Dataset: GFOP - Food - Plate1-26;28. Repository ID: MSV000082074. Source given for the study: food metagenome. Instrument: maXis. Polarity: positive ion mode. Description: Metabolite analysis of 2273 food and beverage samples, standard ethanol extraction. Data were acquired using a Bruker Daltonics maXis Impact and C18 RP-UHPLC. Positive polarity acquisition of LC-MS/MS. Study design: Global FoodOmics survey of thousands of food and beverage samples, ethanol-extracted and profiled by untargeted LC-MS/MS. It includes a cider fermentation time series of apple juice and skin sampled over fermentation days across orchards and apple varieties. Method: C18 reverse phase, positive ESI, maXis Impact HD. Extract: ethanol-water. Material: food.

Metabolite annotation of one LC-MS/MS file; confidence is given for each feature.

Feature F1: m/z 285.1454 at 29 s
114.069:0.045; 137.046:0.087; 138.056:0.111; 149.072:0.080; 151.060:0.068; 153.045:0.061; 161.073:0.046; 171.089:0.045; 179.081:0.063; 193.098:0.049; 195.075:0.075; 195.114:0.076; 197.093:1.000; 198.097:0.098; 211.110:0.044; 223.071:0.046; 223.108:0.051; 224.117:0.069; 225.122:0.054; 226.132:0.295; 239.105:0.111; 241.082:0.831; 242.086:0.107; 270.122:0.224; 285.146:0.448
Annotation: Level 3: C13H20N2O5 | [M+H]+ | Palythene or isomer | CC=CNC1=C(OC)C(=NCC(=O)O)CC(O)(CO)C1 Could also be CCC=NC1=C(OC)C(=NCC(=O)O)CC(O)(CO)C1. Belongs to Carboxylic acids and derivatives.
Fragment ions: 138.056 C7H8NO2+; 195.114 C10H15N2O2+ (loss of C3H6O3); 197.093 C9H13N2O3+ (loss of C4H8O2); 226.132 C11H18N2O3+•; 239.105 C11H15N2O4+ (loss of C2H6O); 241.082 C10H13N2O5+ (loss of C3H8); 270.122 C12H18N2O5+•; 285.146 C13H21N2O5+ (precursor)

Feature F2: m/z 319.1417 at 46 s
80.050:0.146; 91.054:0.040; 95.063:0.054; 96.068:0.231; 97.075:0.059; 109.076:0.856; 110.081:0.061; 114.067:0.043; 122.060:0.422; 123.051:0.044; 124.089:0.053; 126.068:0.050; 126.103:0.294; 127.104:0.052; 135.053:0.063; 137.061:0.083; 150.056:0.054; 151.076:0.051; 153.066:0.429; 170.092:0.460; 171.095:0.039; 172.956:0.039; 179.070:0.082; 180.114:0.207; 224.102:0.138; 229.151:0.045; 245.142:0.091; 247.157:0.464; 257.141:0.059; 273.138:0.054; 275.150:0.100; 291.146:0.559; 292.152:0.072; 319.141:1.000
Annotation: Likely formula C15H18N4O4 ([M+H]+, ion C15H19N4O4+). Class: Carboxylic acids and derivatives. Confidence 0.91.
Fragment ions: 80.050 C5H6N+; 91.054 C7H7+; 109.076 C6H9N2+; 114.067 C4H8N3O+; 122.060 C7H8NO+; 126.103 C6H12N3+; 137.061 C8H9O2+; 150.056 C8H8NO2+; 151.076 C9H11O2+; 180.114 C9H14N3O+; 245.142 C13H17N4O+ (loss of C2H2O3); 247.157 C13H19N4O+ (loss of C2O3); 257.141 C14H17N4O+ (loss of CH2O3); 273.138 C14H17N4O2+ (loss of CH2O2); 291.146 C14H19N4O3+ (loss of CO); 319.141 C15H19N4O4+ (precursor)
Structure candidates for C15H18N4O4 [M+H]+, most likely first: Cn1cncc1CC(NC(=O)CCn1cccc1C=O)C(=O)O (in silico) 0.23; not listed 0.77

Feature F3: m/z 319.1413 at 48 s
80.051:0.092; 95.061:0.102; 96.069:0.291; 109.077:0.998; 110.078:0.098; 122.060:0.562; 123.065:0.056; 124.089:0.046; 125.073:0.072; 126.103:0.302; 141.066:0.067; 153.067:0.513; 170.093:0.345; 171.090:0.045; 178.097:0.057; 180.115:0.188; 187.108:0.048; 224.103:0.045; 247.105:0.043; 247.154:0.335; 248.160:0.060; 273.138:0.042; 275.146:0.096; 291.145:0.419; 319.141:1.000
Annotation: Likely formula C15H18N4O4 ([M+H]+, ion C15H19N4O4+). Class: Carboxylic acids and derivatives. Confidence 0.92.
Fragment ions: 80.051 C5H6N+; 95.061 C5H7N2+; 109.077 C6H9N2+; 126.103 C6H12N3+; 141.066 C6H9N2O2+; 153.067 C7H9N2O2+; 170.093 C7H12N3O2+; 180.115 C9H14N3O+; 187.108 C8H15N2O3+; 319.141 C15H19N4O4+ (precursor)
Structure candidates for C15H18N4O4 [M+H]+, most likely first: Cn1cncc1CC(NC(=O)CCn1cccc1C=O)C(=O)O (in silico) 0.23; not listed 0.77

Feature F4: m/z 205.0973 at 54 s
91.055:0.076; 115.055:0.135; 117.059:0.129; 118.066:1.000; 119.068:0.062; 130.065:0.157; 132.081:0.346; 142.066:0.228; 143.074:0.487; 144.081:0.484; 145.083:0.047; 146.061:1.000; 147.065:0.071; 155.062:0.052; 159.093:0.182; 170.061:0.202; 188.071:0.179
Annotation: Putatively Tryptophan (C11H12N2O2, [M+H]+): NC(Cc1c[nH]c2ccccc12)C(=O)O. Compound class: Indoles and derivatives.
Fragment ions: 91.055 C7H7+; 115.055 C9H7+ (loss of C2H6N2O2); 118.066 C8H8N+ (loss of C3H5NO2); 132.081 C9H10N+ (loss of C2H3NO2); 142.066 C10H8N+ (loss of CH5NO2); 143.074 C10H9N+•; 144.081 C10H10N+ (loss of CH3NO2); 146.061 C9H8NO+ (loss of C2H5NO); 159.093 C10H11N2+ tryptophan immonium; 170.061 C11H8NO+ (loss of H2O + NH3); 188.071 C11H10NO2+ (loss of NH3)

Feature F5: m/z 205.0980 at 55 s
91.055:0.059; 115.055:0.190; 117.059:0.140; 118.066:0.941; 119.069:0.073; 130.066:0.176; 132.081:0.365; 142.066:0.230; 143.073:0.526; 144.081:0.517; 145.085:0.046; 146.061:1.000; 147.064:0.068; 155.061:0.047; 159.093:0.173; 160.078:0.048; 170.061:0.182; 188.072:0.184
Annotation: Putatively Tryptophan (C11H12N2O2, [M+H]+): NC(Cc1c[nH]c2ccccc12)C(=O)O. Class: Organoheterocyclic compounds > Indoles and derivatives.
Fragment ions: 91.055 C7H7+; 115.055 C9H7+ (loss of C2H6N2O2); 117.059 C8H7N+•; 118.066 C8H8N+ (loss of C3H5NO2); 130.066 C9H8N+ indolylmethyl (quinolinium); 132.081 C9H10N+ (loss of C2H3NO2); 142.066 C10H8N+ (loss of CH5NO2); 143.073 C10H9N+•; 144.081 C10H10N+ (loss of CH3NO2); 146.061 C9H8NO+ (loss of C2H5NO); 159.093 C10H11N2+ tryptophan immonium; 170.061 C11H8NO+ (loss of H2O + NH3); 188.072 C11H10NO2+ (loss of NH3)

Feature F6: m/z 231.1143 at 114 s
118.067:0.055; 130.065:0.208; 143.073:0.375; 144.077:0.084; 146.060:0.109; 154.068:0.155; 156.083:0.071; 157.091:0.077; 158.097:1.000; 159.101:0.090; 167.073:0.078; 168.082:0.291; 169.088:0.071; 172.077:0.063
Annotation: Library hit: Tetrahydroharman-3-carboxylic acid; C13H14N2O2; [M+H]+; CC1NC(C(=O)O)Cc2c1[nH]c1ccccc21. Compound class: Alkaloids and derivatives / Harmala alkaloids.
Fragment ions: 118.067 C8H8N+; 130.065 C9H8N+ indolylmethyl (quinolinium); 143.073 C10H9N+•; 156.083 C11H10N+ (loss of C2H5NO2); 158.097 C11H12N+ (loss of C2H3NO2); 168.082 C12H10N+ (loss of CH5NO2)

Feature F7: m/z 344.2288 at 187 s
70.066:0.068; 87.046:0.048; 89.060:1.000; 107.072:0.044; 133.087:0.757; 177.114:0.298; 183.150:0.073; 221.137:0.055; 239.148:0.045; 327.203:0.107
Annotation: C14H30O8, seen as [M+NH4]+; assigned to heptaethylene glycol, OCCOCCOCCOCCOCCOCCOCCO. Class: Organooxygen compounds. Confidence 0.95.
Fragment ions: 89.060 C4H9O2+; 107.072 C4H11O3+; 133.087 C6H13O3+; 177.114 C8H17O4+; 327.203 C14H31O8+ (loss of NH3)
Structure candidates for C14H30O8 [M+NH4]+, most likely first: heptaethylene glycol, OCCOCCOCCOCCOCCOCCOCCO 0.95; not listed 0.05

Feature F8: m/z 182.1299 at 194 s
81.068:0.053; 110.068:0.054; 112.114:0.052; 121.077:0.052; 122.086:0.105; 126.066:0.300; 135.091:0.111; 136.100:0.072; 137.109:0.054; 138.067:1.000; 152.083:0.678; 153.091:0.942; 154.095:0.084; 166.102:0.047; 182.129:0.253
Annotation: Likely formula C9H15N3O ([M+H]+, ion C9H16N3O+). Confidence 0.97.
Fragment ions: 121.077 C7H9N2+ (loss of C2H7NO); 126.066 C5H8N3O+ (loss of C4H8); 137.109 C8H13N2+ (loss of CH3NO); 138.067 C6H8N3O+ (loss of C3H8); 152.083 C7H10N3O+ (loss of C2H6); 153.091 C7H11N3O+•; 182.129 C9H16N3O+ (precursor)

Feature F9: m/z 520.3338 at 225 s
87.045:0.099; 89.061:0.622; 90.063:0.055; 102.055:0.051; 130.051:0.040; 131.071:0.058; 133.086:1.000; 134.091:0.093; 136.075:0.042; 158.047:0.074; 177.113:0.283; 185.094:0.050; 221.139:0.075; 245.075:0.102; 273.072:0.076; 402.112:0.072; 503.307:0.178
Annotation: The ion is C22H50NO12+. Class: Organooxygen compounds. Confidence 1.00.
Fragment ions: 87.045 C4H7O2+; 89.061 C4H9O2+; 131.071 C6H11O3+; 133.086 C6H13O3+; 158.047 C6H8NO4+; 177.113 C8H17O4+; 221.139 C10H21O5+

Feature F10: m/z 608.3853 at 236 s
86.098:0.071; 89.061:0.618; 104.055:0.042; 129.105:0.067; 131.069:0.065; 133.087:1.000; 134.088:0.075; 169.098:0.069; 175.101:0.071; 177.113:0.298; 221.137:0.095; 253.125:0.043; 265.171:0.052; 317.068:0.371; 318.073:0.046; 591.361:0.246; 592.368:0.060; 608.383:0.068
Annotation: C26H54O14, seen as [M+NH4]+; assigned to HO-PEG13-OH, OCCOCCOCCOCCOCCOCCOCCOCCOCCOCCOCCOCCOCCO. Class: Organooxygen compounds. Confidence 0.94.
Fragment ions: 89.061 C4H9O2+; 133.087 C6H13O3+; 177.113 C8H17O4+; 253.125 C17H17O2+; 591.361 C26H55O14+ (loss of NH3); 608.383 C26H58NO14+ (precursor)
Structure candidates for C26H54O14 [M+NH4]+, most likely first: HO-PEG13-OH, OCCOCCOCCOCCOCCOCCOCCOCCOCCOCCOCCOCCOCCO 0.94; not listed 0.06

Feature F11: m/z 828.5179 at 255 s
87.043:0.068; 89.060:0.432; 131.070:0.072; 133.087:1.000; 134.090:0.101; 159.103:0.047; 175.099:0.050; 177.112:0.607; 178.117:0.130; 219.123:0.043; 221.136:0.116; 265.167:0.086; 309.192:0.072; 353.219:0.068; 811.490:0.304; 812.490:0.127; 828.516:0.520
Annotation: Not annotated.

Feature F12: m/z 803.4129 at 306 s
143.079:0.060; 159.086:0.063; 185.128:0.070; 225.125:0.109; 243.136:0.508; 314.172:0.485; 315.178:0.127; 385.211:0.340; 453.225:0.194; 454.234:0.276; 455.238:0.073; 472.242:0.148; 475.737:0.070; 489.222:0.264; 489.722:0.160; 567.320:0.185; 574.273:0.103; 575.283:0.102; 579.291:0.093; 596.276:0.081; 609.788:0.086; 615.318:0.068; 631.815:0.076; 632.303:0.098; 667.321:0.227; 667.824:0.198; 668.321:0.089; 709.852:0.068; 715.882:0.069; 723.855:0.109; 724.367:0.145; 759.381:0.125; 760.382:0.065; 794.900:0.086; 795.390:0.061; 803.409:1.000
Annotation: Not annotated.

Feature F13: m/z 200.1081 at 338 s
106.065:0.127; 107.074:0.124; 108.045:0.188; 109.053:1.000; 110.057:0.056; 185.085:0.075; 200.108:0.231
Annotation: Likely formula C13H13NO ([M+H]+, ion C13H14NO+). Class: Benzene and substituted derivatives. Confidence 0.99.
Fragment ions: 106.065 C7H8N+ (loss of C6H6O); 107.074 C7H9N+•; 108.045 C6H6NO+ (loss of C7H8); 109.053 C6H7NO+•; 200.108 C13H14NO+ (precursor)

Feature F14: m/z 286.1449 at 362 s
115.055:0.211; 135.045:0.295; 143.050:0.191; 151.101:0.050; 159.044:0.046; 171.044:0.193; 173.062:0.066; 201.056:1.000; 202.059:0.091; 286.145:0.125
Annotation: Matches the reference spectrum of Piperine. Formula C17H19NO3, ion [M+H]+, structure O=C(C=CC=Cc1ccc2c(c1)OCO2)N1CCCCC1. Stereochemistry is not determined. Belongs to Alkaloids and derivatives.
Fragment ions: 115.055 C9H7+; 135.045 C8H7O2+; 143.050 C10H7O+; 171.044 C11H7O2+; 173.062 C11H9O2+; 201.056 C12H9O3+ (loss of C5H11N); 286.145 C17H20NO3+ (precursor)

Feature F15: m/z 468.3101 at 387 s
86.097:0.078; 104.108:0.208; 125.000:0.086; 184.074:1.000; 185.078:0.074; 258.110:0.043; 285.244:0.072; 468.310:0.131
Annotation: Fragments are those of a lysophosphatidylcholine. Mass fits LPC 14:0, C22H46NO7P, as [M+H]+. The spectrum gives chain length, not branching or attachment site.
Fragment ions: 86.097 C5H12N+; 104.108 C5H14NO+; 125.000 C2H6O4P+; 184.074 C5H15NO4P+; 285.244 C17H33O3+; 468.310 C22H47NO7P+ (precursor)

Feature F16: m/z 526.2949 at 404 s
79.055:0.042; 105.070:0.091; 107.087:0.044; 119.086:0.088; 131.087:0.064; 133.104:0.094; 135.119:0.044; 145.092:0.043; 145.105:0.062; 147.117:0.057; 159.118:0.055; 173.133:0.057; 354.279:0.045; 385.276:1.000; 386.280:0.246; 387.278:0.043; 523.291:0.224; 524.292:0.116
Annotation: LPE 22:6, C27H44NO7P, [M+H]+; lysophosphatidylethanolamine by its class-specific fragments.
Fragment ions: 79.055 C6H7+; 105.070 C8H9+; 107.087 C8H11+; 119.086 C9H11+; 131.087 C10H11+; 147.117 C11H15+; 159.118 C12H15+; 173.133 C13H17+; 385.276 C25H37O3+

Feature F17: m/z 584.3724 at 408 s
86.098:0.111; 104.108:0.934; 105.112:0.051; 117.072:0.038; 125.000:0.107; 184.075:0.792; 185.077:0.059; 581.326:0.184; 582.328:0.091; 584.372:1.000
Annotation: [M+H]+ of LPC 23:5, C31H54NO7P (rule-based lipid annotation). Double-bond position and branching are not determined.
Fragment ions: 86.098 C5H12N+; 104.108 C5H14NO+; 125.000 C2H6O4P+; 184.075 C5H15NO4P+; 584.372 C31H55NO7P+ (precursor)

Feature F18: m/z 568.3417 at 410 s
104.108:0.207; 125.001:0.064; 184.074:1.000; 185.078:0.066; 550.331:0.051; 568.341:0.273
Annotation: Level 3: LPC 22:6 | C30H50NO7P | [M+H]+. The chain is known only by its carbons and double bonds.
Fragment ions: 104.108 C5H14NO+; 125.001 C2H6O4P+; 184.074 C5H15NO4P+; 550.331 C30H49NO6P+ (loss of H2O); 568.341 C30H51NO7P+ (precursor)
